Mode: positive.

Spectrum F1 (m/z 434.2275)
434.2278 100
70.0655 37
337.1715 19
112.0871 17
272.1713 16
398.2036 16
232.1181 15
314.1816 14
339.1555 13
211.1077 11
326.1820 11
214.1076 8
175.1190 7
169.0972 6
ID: Likely formula C17H31N5O8 ([M+H]+, ion C17H32N5O8+). Likely class: Carboxylic acids and derivatives. Estimated probability 0.97. Observed at 16 s.
Annotated peaks: 70.0655 C4H8N+; 112.0871 C5H10N3+; 169.0972 C8H13N2O2+; 175.1190 C6H15N4O2+; 211.1077 C10H15N2O3+; 272.1713 C11H22N5O3+; 337.1715 C12H25N4O7+ loss of C5H7NO; 339.1555 C16H23N2O6+ loss of CH9N3O2; 398.2036 C17H28N5O6+ loss of 2 H2O; 434.2278 C17H32N5O8+ (precursor)

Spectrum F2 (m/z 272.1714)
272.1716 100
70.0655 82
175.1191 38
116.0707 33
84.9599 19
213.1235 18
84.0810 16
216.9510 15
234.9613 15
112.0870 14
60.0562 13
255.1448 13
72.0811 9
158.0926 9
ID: Tentative: Prolylarginine (C11H21N5O3, [M+H]+), N=C(N)NCCCC(NC(=O)C1CCCN1)C(=O)O, or a close isomer. (Carboxylic acids and derivatives) May be an in-source fragment of F1. Observed at 17 s.
Annotated peaks: 70.0655 C4H8N+; 72.0811 C4H10N+; 84.0810 C5H10N+; 112.0870 C5H10N3+; 116.0707 C5H10NO2+; 158.0926 C6H12N3O2+; 175.1191 C6H15N4O2+ loss of C5H7NO; 213.1235 C10H17N2O3+ loss of CH5N3; 255.1448 C11H19N4O3+ loss of NH3; 272.1716 C11H22N5O3+ (precursor)

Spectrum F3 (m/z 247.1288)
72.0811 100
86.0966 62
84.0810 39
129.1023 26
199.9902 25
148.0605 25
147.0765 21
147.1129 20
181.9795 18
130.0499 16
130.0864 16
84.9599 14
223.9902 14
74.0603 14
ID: Likely formula C10H18N2O5 ([M+H]+, ion C10H19N2O5+). Likely class: Carboxylic acids and derivatives. Estimated probability 0.95. Observed at 18 s.
Candidates for C10H18N2O5 [M+H]+, with the chance of each: Val-Glu, CC(C)C(N)C(=O)NC(CCC(=O)O)C(=O)O, p=0.30; gamma-glutamylvaline, CC(C)C(NC(=O)CCC(N)C(=O)O)C(=O)O, p=0.04; none of these, p=0.66
Annotated peaks: 72.0811 C4H10N+; 74.0603 C3H8NO+; 84.0810 C5H10N+; 86.0966 C5H12N+; 129.1023 C6H13N2O+; 130.0499 C5H8NO3+; 130.0864 C6H12NO2+; 147.0765 C5H11N2O3+; 147.1129 C6H15N2O2+; 148.0605 C5H10NO4+ loss of C5H9NO

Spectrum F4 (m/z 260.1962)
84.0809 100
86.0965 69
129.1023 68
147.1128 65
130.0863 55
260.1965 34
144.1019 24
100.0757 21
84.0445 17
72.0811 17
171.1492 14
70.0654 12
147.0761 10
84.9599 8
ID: The ion is C12H26N3O3+. Likely class: Carboxylic acids and derivatives. Estimated probability 1.00. Observed at 19 s.
Annotated peaks: 70.0654 C4H8N+; 72.0811 C4H10N+; 84.0445 C4H6NO+; 84.0809 C5H10N+; 86.0965 C5H12N+; 100.0757 C5H10NO+; 129.1023 C6H13N2O+; 130.0863 C6H12NO2+; 144.1019 C7H14NO2+; 147.0761 C5H11N2O3+; 147.1128 C6H15N2O2+; 171.1492 C9H19N2O+ loss of C3H7NO2; 260.1965 C12H26N3O3+ (precursor)

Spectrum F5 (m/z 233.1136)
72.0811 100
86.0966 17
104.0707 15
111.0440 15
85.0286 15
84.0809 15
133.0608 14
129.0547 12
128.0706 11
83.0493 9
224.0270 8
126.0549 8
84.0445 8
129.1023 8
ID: Likely formula C9H16N2O5 ([M+H]+, ion C9H17N2O5+). Estimated probability 0.99. Observed at 20 s.
Candidates for C9H16N2O5 [M+H]+, with the chance of each: H-val-asp-oh, CC(C)C(N)C(=O)NC(CC(=O)O)C(=O)O, p=0.06; Aspartyl-Valine, CC(C)C(NC(=O)C(N)CC(=O)O)C(=O)O, p=0.04; none of these, p=0.90
Annotated peaks: 72.0811 C4H10N+; 83.0493 C5H7O+; 84.0445 C4H6NO+; 84.0809 C5H10N+; 85.0286 C4H5O2+; 86.0966 C5H12N+; 104.0707 C4H10NO2+; 111.0440 C6H7O2+; 126.0549 C6H8NO2+; 128.0706 C6H10NO2+; 129.0547 C6H9O3+; 129.1023 C6H13N2O+; 133.0608 C4H9N2O3+

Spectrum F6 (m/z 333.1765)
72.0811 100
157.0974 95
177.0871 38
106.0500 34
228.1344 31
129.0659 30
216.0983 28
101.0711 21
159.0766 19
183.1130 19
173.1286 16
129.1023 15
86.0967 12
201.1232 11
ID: Likely formula C13H24N4O6 ([M+H]+, ion C13H25N4O6+). Likely class: Polypeptides. Estimated probability 0.97. Observed at 21 s.
Candidates for C13H24N4O6 [M+H]+, with the chance of each: CC(NC(=O)CNC(=O)C(N)C(C)C)C(=O)NC(CO)C(=O)O (in silico), p=0.22; none of these, p=0.78
Annotated peaks: 72.0811 C4H10N+; 86.0967 C5H12N+; 101.0711 C4H9N2O+; 106.0500 C3H8NO3+; 129.0659 C5H9N2O2+; 129.1023 C6H13N2O+; 157.0974 C7H13N2O2+; 159.0766 C6H11N2O3+; 173.1286 C8H17N2O2+; 177.0871 C6H13N2O4+; 183.1130 C9H15N2O2+; 201.1232 C9H17N2O3+; 216.0983 C8H14N3O4+; 228.1344 C10H18N3O3+

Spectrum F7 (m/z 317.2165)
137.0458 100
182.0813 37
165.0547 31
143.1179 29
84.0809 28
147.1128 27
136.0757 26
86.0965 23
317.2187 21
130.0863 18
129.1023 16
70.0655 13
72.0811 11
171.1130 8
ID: Likely formula C14H28N4O4 ([M+H]+, ion C14H29N4O4+). Likely class: Polypeptides. Estimated probability 0.99. Observed at 21 s.
Candidates for C14H28N4O4 [M+H]+, with the chance of each: glycylisoleucyllysine, CCC(C)C(NC(=O)CN)C(=O)NC(CCCCN)C(=O)O, p=0.06; leucylglycyllysine, CC(C)CC(N)C(=O)NCC(=O)NC(CCCCN)C(=O)O, p=0.03; isoleucylglycyllysine, CCC(C)C(N)C(=O)NCC(=O)NC(CCCCN)C(=O)O, p=0.03; none of these, p=0.88
Annotated peaks: 70.0655 C4H8N+; 72.0811 C4H10N+; 84.0809 C5H10N+; 86.0965 C5H12N+; 129.1023 C6H13N2O+; 130.0863 C6H12NO2+; 136.0757 C8H10NO+; 137.0458 C5H5N4O+; 143.1179 C7H15N2O+; 147.1128 C6H15N2O2+; 165.0547 C9H9O3+; 171.1130 C8H15N2O2+; 317.2187 C14H29N4O4+ (precursor)

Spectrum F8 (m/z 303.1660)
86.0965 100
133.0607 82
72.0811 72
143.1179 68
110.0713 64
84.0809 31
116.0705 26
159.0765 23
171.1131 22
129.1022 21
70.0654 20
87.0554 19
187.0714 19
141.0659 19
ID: Likely formula C12H22N4O5 ([M+H]+, ion C12H23N4O5+). Likely class: Polypeptides. Estimated probability 0.99. Observed at 24 s.
Annotated peaks: 70.0654 C4H8N+; 72.0811 C4H10N+; 84.0809 C5H10N+; 86.0965 C5H12N+; 87.0554 C3H7N2O+; 110.0713 C5H8N3+; 116.0705 C5H10NO2+; 129.1022 C6H13N2O+; 133.0607 C4H9N2O3+; 141.0659 C6H9N2O2+; 143.1179 C7H15N2O+; 159.0765 C6H11N2O3+; 171.1131 C8H15N2O2+; 187.0714 C7H11N2O4+

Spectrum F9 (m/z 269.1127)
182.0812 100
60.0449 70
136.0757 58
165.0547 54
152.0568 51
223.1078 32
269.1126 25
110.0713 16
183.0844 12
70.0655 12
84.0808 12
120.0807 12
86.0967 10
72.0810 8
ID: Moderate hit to Ser-Tyr, NC(CO)C(=O)NC(Cc1ccc(O)cc1)C(=O)O; C12H16N2O5 as [M+H]+. The formula is firmer than the structure. (Organic acids and derivatives / Carboxylic acids and derivatives). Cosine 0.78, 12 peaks. Observed at 25 s.
Annotated peaks: 60.0449 C2H6NO+; 136.0757 C8H10NO+; 165.0547 C9H9O3+; 182.0812 C9H12NO3+ loss of C3H5NO2; 223.1078 C11H15N2O3+ loss of CH2O2; 269.1126 C12H17N2O5+ (precursor)

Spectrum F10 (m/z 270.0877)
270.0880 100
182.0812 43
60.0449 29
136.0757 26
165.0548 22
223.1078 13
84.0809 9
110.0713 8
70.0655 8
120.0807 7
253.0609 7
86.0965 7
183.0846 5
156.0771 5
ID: Formula only (level 4): C14H11N3O3, [M+H]+. Observed at 28 s.
Annotated peaks: 60.0449 C2H6NO+; 165.0548 C9H9O3+; 253.0609 C14H9N2O3+ loss of NH3; 270.0880 C14H12N3O3+ (precursor)

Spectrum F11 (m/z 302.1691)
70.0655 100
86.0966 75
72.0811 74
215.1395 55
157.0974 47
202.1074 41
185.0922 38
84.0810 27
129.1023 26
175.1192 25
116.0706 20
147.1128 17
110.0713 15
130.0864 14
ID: Likely formula C13H23N3O5 ([M+H]+, ion C13H24N3O5+). Likely class: Carboxylic acids and derivatives. Estimated probability 0.96. Observed at 31 s.
Annotated peaks: 70.0655 C4H8N+; 72.0811 C4H10N+; 84.0810 C5H10N+; 86.0966 C5H12N+; 110.0713 C5H8N3+; 116.0706 C5H10NO2+; 129.1023 C6H13N2O+; 130.0864 C6H12NO2+; 147.1128 C6H15N2O2+; 157.0974 C7H13N2O2+; 185.0922 C8H13N2O3+; 202.1074 C9H16NO4+; 215.1395 C10H19N2O3+ loss of C3H5NO2

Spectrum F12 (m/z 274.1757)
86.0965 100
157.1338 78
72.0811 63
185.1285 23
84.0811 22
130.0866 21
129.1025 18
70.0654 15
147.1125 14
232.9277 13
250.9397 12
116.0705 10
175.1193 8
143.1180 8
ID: Likely formula C12H23N3O4 ([M+H]+, ion C12H24N3O4+). Likely class: Polypeptides. Estimated probability 0.96. Observed at 36 s.
Candidates for C12H23N3O4 [M+H]+, with the chance of each: Ile-Ala-Ala, CCC(C)C(N)C(=O)NC(C)C(=O)NC(C)C(=O)O, p=0.15; Leu-Ala-Ala, CC(C)CC(N)C(=O)NC(C)C(=O)NC(C)C(=O)O, p=0.11; none of these, p=0.74
Annotated peaks: 70.0654 C4H8N+; 72.0811 C4H10N+; 84.0811 C5H10N+; 86.0965 C5H12N+; 116.0705 C5H10NO2+; 129.1025 C6H13N2O+; 130.0866 C6H12NO2+; 143.1180 C7H15N2O+; 147.1125 C6H15N2O2+; 157.1338 C8H17N2O+; 185.1285 C9H17N2O2+ loss of C3H7NO2

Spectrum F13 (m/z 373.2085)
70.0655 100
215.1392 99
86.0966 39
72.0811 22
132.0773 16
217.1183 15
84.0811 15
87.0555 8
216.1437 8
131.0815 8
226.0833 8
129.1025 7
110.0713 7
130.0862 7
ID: Likely formula C16H28N4O6 ([M+H]+, ion C16H29N4O6+). Likely class: Polypeptides. Estimated probability 0.97. Observed at 38 s.
Candidates for C16H28N4O6 [M+H]+, with the chance of each: CC(NC(=O)C(N)CO)C(=O)N1CCCC1C(=O)NC(C(=O)O)C(C)C (in silico), p=0.06; CC(N)C(=O)NC(CO)C(=O)N1CCCC1C(=O)NC(C(=O)O)C(C)C (in silico), p=0.06; none of these, p=0.88
Annotated peaks: 70.0655 C4H8N+; 72.0811 C4H10N+; 84.0811 C5H10N+; 86.0966 C5H12N+; 87.0555 C3H7N2O+; 110.0713 C5H8N3+; 129.1025 C6H13N2O+; 130.0862 C6H12NO2+; 131.0815 C5H11N2O2+; 132.0773 C4H10N3O2+; 215.1392 C10H19N2O3+; 217.1183 C9H17N2O4+; 226.0833 C9H12N3O4+

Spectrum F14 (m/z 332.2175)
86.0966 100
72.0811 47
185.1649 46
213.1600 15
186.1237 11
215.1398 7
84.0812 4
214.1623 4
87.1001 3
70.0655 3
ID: Likely formula C15H29N3O5 ([M+H]+, ion C15H30N3O5+). Estimated probability 0.98. Observed at 46 s.
Candidates for C15H29N3O5 [M+H]+, with the chance of each: Leu-Val-Thr, CC(C)CC(N)C(=O)NC(C(=O)NC(C(=O)O)C(C)O)C(C)C, p=0.09; Ile-Val-Thr, CCC(C)C(N)C(=O)NC(C(=O)NC(C(=O)O)C(C)O)C(C)C, p=0.03; none of these, p=0.88
Annotated peaks: 72.0811 C4H10N+; 84.0812 C5H10N+; 86.0966 C5H12N+; 185.1649 C10H21N2O+; 186.1237 C8H16N3O2+; 213.1600 C11H21N2O2+; 215.1398 C10H19N2O3+

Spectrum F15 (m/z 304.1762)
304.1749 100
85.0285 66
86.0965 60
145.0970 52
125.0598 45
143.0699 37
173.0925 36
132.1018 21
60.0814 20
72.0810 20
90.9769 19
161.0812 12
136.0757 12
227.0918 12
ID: Fragments are those of a acylcarnitine. Mass fits CAR 7:1;O2, C14H25NO6, as [M+H]+. Only the carbons, unsaturation and extra oxygens of the chain are known. Observed at 55 s.
Annotated peaks: 60.0814 C3H10N+; 72.0810 C4H10N+; 85.0285 C4H5O2+; 86.0965 C5H12N+; 125.0598 C7H9O2+; 132.1018 C6H14NO2+; 136.0757 C8H10NO+; 143.0699 C7H11O3+; 161.0812 C7H13O4+; 227.0918 C11H15O5+ loss of C3H11NO; 304.1749 C14H26NO6+ (precursor)

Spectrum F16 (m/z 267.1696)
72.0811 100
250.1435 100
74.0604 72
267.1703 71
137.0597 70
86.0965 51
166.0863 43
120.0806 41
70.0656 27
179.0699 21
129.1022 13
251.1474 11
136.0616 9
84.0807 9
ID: The ion is C14H23N2O3+. Likely class: Phenols. Estimated probability 1.00. Observed at 55 s.
Annotated peaks: 70.0656 C4H8N+; 72.0811 C4H10N+; 74.0604 C3H8NO+; 84.0807 C5H10N+; 86.0965 C5H12N+; 120.0806 C8H10N+; 129.1022 C6H13N2O+; 137.0597 C8H9O2+; 166.0863 C9H12NO2+; 179.0699 C10H11O3+ loss of C4H12N2; 250.1435 C14H20NO3+ loss of NH3; 267.1703 C14H23N2O3+ (precursor)

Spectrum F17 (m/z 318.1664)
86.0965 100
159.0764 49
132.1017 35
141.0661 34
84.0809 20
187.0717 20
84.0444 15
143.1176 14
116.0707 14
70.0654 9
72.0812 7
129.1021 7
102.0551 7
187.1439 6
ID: Likely formula C13H23N3O6 ([M+H]+, ion C13H24N3O6+). Estimated probability 0.97. Observed at 56 s.
Annotated peaks: 70.0654 C4H8N+; 72.0812 C4H10N+; 84.0444 C4H6NO+; 84.0809 C5H10N+; 86.0965 C5H12N+; 102.0551 C4H8NO2+; 116.0707 C5H10NO2+; 129.1021 C6H13N2O+; 132.1017 C6H14NO2+; 141.0661 C6H9N2O2+; 143.1176 C7H15N2O+; 159.0764 C6H11N2O3+; 187.0717 C7H11N2O4+; 187.1439 C9H19N2O2+

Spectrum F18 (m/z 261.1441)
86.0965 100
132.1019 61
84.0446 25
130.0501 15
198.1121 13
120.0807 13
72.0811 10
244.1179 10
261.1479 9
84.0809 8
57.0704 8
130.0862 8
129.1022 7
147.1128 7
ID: Tentative: gamma-Glutamylleucine (C11H20N2O5, [M+H]+), CC(C)CC(N=C(O)CCC(N)C(=O)O)C(=O)O, or a close isomer. Class: Organic acids and derivatives / Carboxylic acids and derivatives. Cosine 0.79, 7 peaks. Observed at 58 s.
Annotated peaks: 84.0446 C4H6NO+; 86.0965 C5H12N+; 130.0501 C5H8NO3+; 132.1019 C6H14NO2+; 198.1121 C10H16NO3+ loss of CH5NO2; 244.1179 C11H18NO5+ loss of NH3

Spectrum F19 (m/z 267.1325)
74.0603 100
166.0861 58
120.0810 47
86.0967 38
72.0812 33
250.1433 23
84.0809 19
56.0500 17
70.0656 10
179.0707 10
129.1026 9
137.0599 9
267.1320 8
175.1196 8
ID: C13H18N2O4, [M+H]+: H-Thr-Phe-OH or an isomer (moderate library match). CC(O)C(N)C(=O)NC(Cc1ccccc1)C(=O)O. (Organic acids and derivatives > Carboxylic acids and derivatives). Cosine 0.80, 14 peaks. Observed at 58 s.
Annotated peaks: 56.0500 C3H6N+; 70.0656 C4H8N+; 72.0812 C4H10N+; 74.0603 C3H8NO+; 84.0809 C5H10N+; 86.0967 C5H12N+; 120.0810 C8H10N+; 129.1026 C6H13N2O+; 137.0599 C8H9O2+; 166.0861 C9H12NO2+; 179.0707 C10H11O3+ loss of C3H8N2O; 267.1320 C13H19N2O4+ (precursor)

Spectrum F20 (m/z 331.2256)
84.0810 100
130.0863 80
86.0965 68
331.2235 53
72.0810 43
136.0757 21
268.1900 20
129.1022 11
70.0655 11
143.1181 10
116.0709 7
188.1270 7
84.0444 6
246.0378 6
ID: Likely formula C16H30N2O5 ([M+H]+, ion C16H31N2O5+). Likely class: Carboxylic acids and derivatives. Estimated probability 0.93. Observed at 80 s.
Candidates for C16H30N2O5 [M+H]+, with the chance of each: NC(CCCCNC(=O)CCCCCCCCC(=O)O)C(=O)O (in silico), p=0.12; NCCCCC(NC(=O)CCCCCCCCC(=O)O)C(=O)O (in silico), p=0.07; none of these, p=0.81
Annotated peaks: 70.0655 C4H8N+; 72.0810 C4H10N+; 84.0444 C4H6NO+; 84.0810 C5H10N+; 86.0965 C5H12N+; 116.0709 C5H10NO2+; 129.1022 C6H13N2O+; 130.0863 C6H12NO2+; 136.0757 C8H10NO+; 143.1181 C7H15N2O+; 188.1270 C9H18NO3+; 268.1900 C15H26NO3+ loss of CH5NO2; 331.2235 C16H31N2O5+ (precursor)

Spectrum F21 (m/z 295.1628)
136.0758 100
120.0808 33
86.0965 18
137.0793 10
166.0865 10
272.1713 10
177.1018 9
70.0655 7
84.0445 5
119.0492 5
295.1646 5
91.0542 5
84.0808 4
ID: Neutral formula C15H22N2O4 ([M+H]+); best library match H-Tyr-Leu-OH, SMILES CC(C)CC(NC(=O)C(N)Cc1ccc(O)cc1)C(=O)O. No standard was run, so an isomer is possible. Belongs to Organic acids and derivatives > Carboxylic acids and derivatives. Observed at 82 s.
Annotated peaks: 70.0655 C4H8N+; 84.0445 C4H6NO+; 84.0808 C5H10N+; 86.0965 C5H12N+; 91.0542 C7H7+; 119.0492 C8H7O+; 120.0808 C8H10N+; 136.0758 C8H10NO+; 166.0865 C9H12NO2+; 177.1018 C10H13N2O+; 295.1646 C15H23N2O4+ (precursor)

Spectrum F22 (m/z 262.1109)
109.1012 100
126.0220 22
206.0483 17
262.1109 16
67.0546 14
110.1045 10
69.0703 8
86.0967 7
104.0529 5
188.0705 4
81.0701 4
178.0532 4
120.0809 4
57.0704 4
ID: Likely formula C11H19NO4S ([M+H]+, ion C11H20NO4S+). Estimated probability 0.70. Observed at 88 s.
Annotated peaks: 67.0546 C5H7+; 69.0703 C5H9+; 86.0967 C5H12N+; 104.0529 C4H10NS+; 109.1012 C8H13+; 126.0220 C2H8NO3S+; 206.0483 C7H12NO4S+ loss of C4H8; 262.1109 C11H20NO4S+ (precursor)

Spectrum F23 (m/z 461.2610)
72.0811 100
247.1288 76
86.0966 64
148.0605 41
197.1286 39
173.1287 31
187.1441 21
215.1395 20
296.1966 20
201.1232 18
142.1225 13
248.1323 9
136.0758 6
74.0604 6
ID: Likely formula C20H36N4O8 ([M+H]+, ion C20H37N4O8+). Likely class: Polypeptides. Estimated probability 1.00. Observed at 94 s.
Candidates for C20H36N4O8 [M+H]+, with the chance of each: CC(C)CC(N)C(=O)NC(C(=O)NC(C(=O)NC(CCC(=O)O)C(=O)O)C(C)C)C(C)O (in silico), p=0.07; CCC(C)C(N)C(=O)NC(C(=O)NC(C(=O)NC(CCC(=O)O)C(=O)O)C(C)C)C(C)O (in silico), p=0.04; none of these, p=0.89
Annotated peaks: 72.0811 C4H10N+; 74.0604 C3H8NO+; 86.0966 C5H12N+; 136.0758 C8H10NO+; 142.1225 C8H16NO+; 148.0605 C5H10NO4+; 173.1287 C8H17N2O2+; 187.1441 C9H19N2O2+; 197.1286 C10H17N2O2+; 201.1232 C9H17N2O3+; 215.1395 C10H19N2O3+; 247.1288 C10H19N2O5+; 296.1966 C15H26N3O3+

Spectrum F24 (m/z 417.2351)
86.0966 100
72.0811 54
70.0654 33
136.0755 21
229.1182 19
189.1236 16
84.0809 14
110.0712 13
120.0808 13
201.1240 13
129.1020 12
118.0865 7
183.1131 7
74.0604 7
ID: Likely formula C18H32N4O7 ([M+H]+, ion C18H33N4O7+). Likely class: Polypeptides. Estimated probability 0.96. Observed at 99 s.
Annotated peaks: 70.0654 C4H8N+; 72.0811 C4H10N+; 74.0604 C3H8NO+; 84.0809 C5H10N+; 86.0966 C5H12N+; 110.0712 C5H8N3+; 118.0865 C5H12NO2+; 120.0808 C8H10N+; 129.1020 C6H13N2O+; 136.0755 C8H10NO+; 183.1131 C9H15N2O2+; 189.1236 C8H17N2O3+; 201.1240 C9H17N2O3+; 229.1182 C10H17N2O4+

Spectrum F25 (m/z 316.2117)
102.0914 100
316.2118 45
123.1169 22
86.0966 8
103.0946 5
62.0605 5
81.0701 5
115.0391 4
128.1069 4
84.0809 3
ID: Likely formula C16H29NO5 ([M+H]+, ion C16H30NO5+). Likely class: Fatty Acyls. Estimated probability 0.91. Observed at 103 s.
Candidates for C16H29NO5 [M+H]+, with the chance of each: COC(=O)CCC(=O)OCCN1C(C)(C)CC(O)CC1(C)C, p=0.11; CC1(C)CC(OC(=O)CCCC(=O)O)CC(C)(C)N1CCO (in silico), p=0.03; COC(=O)CCC(=O)OC1CC(C)(C)N(CCO)C(C)(C)C1 (in silico), p=0.03; none of these, p=0.83
Annotated peaks: 62.0605 C2H8NO+; 81.0701 C6H9+; 86.0966 C5H12N+; 102.0914 C5H12NO+; 123.1169 C9H15+; 316.2118 C16H30NO5+ (precursor)

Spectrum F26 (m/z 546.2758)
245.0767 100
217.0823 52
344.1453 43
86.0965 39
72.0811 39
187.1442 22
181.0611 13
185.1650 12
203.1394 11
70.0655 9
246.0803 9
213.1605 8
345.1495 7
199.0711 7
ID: Likely formula C23H39N5O10 ([M+H]+, ion C23H40N5O10+). Likely class: Carboxylic acids and derivatives. Estimated probability 0.97. Observed at 103 s.
Annotated peaks: 70.0655 C4H8N+; 72.0811 C4H10N+; 86.0965 C5H12N+; 181.0611 C8H9N2O3+; 185.1650 C10H21N2O+; 187.1442 C9H19N2O2+; 199.0711 C8H11N2O4+; 203.1394 C9H19N2O3+; 213.1605 C11H21N2O2+; 217.0823 C8H13N2O5+; 245.0767 C9H13N2O6+; 344.1453 C14H22N3O7+

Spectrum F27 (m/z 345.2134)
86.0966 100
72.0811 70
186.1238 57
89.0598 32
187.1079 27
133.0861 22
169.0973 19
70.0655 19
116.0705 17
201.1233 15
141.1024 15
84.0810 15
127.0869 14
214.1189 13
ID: Likely formula C15H28N4O5 ([M+H]+, ion C15H29N4O5+). Estimated probability 0.95. Observed at 105 s.
Annotated peaks: 70.0655 C4H8N+; 72.0811 C4H10N+; 84.0810 C5H10N+; 86.0966 C5H12N+; 89.0598 C4H9O2+; 116.0705 C5H10NO2+; 127.0869 C6H11N2O+; 133.0861 C6H13O3+; 141.1024 C7H13N2O+; 169.0973 C8H13N2O2+; 186.1238 C8H16N3O2+; 187.1079 C8H15N2O3+; 201.1233 C9H17N2O3+; 214.1189 C9H16N3O3+

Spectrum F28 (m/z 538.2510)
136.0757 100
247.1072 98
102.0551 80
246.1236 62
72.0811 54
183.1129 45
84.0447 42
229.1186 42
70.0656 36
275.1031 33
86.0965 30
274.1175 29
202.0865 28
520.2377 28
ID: Likely formula C24H35N5O9 ([M+H]+, ion C24H36N5O9+). Likely class: Polypeptides. Estimated probability 0.99. Observed at 106 s.
Candidates for C24H35N5O9 [M+H]+, with the chance of each: CC(C)C(NC(=O)C(CCC(=O)O)NC(=O)C(Cc1ccc(O)cc1)NC(=O)C(N)CCC(N)=O)C(=O)O (in silico), p=0.21; none of these, p=0.79
Annotated peaks: 70.0656 C4H8N+; 72.0811 C4H10N+; 84.0447 C4H6NO+; 86.0965 C5H12N+; 102.0551 C4H8NO2+; 136.0757 C8H10NO+; 183.1129 C9H15N2O2+; 202.0865 C12H12NO2+; 229.1186 C10H17N2O4+; 246.1236 C13H16N3O2+; 247.1072 C13H15N2O3+; 274.1175 C14H16N3O3+; 275.1031 C14H15N2O4+; 520.2377 C24H34N5O8+ loss of H2O

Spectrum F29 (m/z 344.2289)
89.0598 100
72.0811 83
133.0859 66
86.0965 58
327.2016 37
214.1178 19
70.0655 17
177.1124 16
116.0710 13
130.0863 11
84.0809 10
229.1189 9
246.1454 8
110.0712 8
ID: The ion is C14H34NO8+. Likely class: Organooxygen compounds. Estimated probability 1.00. Observed at 108 s.
Annotated peaks: 89.0598 C4H9O2+; 133.0859 C6H13O3+; 177.1124 C8H17O4+; 327.2016 C14H31O8+ loss of NH3

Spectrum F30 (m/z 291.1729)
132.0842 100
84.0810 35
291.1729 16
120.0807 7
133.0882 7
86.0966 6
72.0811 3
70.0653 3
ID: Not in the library, but it fragments like Met-Leu (CSCCC(N)C(=O)NC(CC(C)C)C(=O)O) offset by +28.0313 = +C2H4. So [M+H]+ of C13H26N2O3S. The scaffold is a hypothesis. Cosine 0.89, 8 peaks. Observed at 110 s.
Annotated peaks: 70.0653 C4H8N+; 84.0810 C5H10N+; 86.0966 C5H12N+; 120.0807 C8H10N+; 132.0842 C6H14NS+; 291.1729 C13H27N2O3S+ (precursor)

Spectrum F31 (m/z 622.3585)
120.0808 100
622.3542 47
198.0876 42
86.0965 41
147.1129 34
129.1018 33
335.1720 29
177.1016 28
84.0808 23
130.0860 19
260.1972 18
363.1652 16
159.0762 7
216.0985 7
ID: Likely formula C29H47N7O8 ([M+H]+, ion C29H48N7O8+). Likely class: Polypeptides. Estimated probability 0.97. Observed at 110 s.
Candidates for C29H47N7O8 [M+H]+, with the chance of each: CC(C)CC(NC(=O)C(Cc1ccccc1)NC(=O)CNC(=O)C(CO)NC(=O)C(C)N)C(=O)NC(CCCCN)C(=O)O (in silico), p=0.11; none of these, p=0.89
Annotated peaks: 84.0808 C5H10N+; 86.0965 C5H12N+; 120.0808 C8H10N+; 129.1018 C6H13N2O+; 130.0860 C6H12NO2+; 147.1129 C6H15N2O2+; 159.0762 C6H11N2O3+; 177.1016 C10H13N2O+; 198.0876 C8H12N3O3+; 260.1972 C12H26N3O3+; 363.1652 C17H23N4O5+; 622.3542 C29H48N7O8+ (precursor)

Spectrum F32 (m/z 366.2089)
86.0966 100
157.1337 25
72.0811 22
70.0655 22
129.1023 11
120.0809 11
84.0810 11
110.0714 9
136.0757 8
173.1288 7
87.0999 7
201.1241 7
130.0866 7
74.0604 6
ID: The ion is C14H33NNaO8+. This ion alone may not settle the call. Estimated probability 0.95. Observed at 112 s.
Annotated peaks: 70.0655 C4H8N+; 72.0811 C4H10N+; 74.0604 C3H8NO+; 84.0810 C5H10N+; 86.0966 C5H12N+; 120.0809 C8H10N+; 130.0866 C6H12NO2+; 136.0757 C8H10NO+

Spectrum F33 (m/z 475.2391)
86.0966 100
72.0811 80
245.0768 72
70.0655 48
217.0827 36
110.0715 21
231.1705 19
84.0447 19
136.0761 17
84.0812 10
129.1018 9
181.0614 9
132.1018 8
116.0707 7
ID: Likely formula C20H34N4O9 ([M+H]+, ion C20H35N4O9+). Likely class: Polypeptides. Estimated probability 0.97. Observed at 115 s.
Annotated peaks: 70.0655 C4H8N+; 72.0811 C4H10N+; 84.0447 C4H6NO+; 84.0812 C5H10N+; 86.0966 C5H12N+; 110.0715 C5H8N3+; 116.0707 C5H10NO2+; 129.1018 C6H13N2O+; 132.1018 C6H14NO2+; 136.0761 C8H10NO+; 181.0614 C8H9N2O3+; 217.0827 C8H13N2O5+; 231.1705 C11H23N2O3+; 245.0768 C9H13N2O6+

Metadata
Organism or sample type: Mus musculus
Acquired on: Q Exactive
Preparation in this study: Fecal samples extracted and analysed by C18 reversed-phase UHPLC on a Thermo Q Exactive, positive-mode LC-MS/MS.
Sample: latitude and longitude as deposited: 42.06 N, 87.67 W; time: before sleep disruption; treatment: sleep disruption; medium: high-fat diet; material: feces; method: C18 RP UHPLC, Q Exactive, positive mode; strain: C57BL/6N
Dataset: ONR MouseStudy
MassIVE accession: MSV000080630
